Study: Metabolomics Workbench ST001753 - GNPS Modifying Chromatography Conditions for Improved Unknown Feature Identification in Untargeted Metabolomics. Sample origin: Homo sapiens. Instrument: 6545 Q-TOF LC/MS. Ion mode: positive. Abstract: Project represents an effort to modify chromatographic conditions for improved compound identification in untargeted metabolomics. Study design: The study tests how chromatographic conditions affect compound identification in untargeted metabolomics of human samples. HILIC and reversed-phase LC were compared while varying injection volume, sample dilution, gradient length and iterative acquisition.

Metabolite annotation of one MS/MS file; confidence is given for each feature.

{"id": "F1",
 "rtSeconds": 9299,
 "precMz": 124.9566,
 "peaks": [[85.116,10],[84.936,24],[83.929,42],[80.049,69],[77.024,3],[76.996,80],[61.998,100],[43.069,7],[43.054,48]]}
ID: No confident match or formula.

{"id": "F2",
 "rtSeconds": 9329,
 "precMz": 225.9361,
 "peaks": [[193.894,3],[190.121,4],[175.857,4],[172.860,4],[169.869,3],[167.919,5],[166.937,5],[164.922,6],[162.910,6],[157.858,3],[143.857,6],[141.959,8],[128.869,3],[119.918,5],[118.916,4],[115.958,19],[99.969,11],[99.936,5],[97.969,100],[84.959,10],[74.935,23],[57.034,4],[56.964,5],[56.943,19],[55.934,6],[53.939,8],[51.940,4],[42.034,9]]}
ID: No confident match or formula.

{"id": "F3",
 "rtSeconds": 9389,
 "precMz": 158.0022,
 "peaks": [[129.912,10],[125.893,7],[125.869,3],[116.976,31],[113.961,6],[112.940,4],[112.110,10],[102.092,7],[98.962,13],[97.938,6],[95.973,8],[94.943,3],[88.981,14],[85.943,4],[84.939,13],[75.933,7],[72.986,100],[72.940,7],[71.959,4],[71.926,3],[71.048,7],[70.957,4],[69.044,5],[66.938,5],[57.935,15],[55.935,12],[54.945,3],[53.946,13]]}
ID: Not annotated.

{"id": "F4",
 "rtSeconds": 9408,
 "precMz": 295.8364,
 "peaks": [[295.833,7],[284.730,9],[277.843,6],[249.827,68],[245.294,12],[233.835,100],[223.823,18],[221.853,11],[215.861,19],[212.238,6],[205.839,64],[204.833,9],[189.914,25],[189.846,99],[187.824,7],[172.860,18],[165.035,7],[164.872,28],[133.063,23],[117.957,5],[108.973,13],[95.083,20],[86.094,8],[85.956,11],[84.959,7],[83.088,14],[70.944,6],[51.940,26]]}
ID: No annotation.

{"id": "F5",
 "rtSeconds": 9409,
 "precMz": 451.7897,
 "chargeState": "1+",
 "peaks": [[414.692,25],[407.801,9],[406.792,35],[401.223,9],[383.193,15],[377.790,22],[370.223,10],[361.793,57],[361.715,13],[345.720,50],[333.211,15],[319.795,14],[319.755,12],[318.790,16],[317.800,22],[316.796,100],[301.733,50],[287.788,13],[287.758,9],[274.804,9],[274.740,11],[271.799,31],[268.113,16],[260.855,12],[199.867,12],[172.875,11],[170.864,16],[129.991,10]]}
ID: Not annotated.

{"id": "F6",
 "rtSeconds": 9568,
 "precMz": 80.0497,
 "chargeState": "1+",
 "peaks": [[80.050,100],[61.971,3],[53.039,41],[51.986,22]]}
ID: Composition C5H6N+; not identified further.
Annotated peaks: m/z 53.039 C4H5+ | m/z 80.050 precursor

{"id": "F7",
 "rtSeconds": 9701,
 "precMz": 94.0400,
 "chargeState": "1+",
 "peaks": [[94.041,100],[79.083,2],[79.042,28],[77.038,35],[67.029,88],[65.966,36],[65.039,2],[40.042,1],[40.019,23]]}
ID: Ion C4H4N3+, likely [M+H]+ of C4H3N3; structure open.
Annotated peaks: m/z 40.019 C2H2N+ | m/z 67.029 C3H3N2+ | m/z 94.041 precursor
Possible structures for C4H3N3 [M+H]+ (probability): 2-(aminomethylidene)propanedinitrile, N#CC(C#N)=CN (0.08) | 1H-imidazole-5-carbonitrile, N#Cc1cnc[nH]1 (0.06) | not listed (0.86)
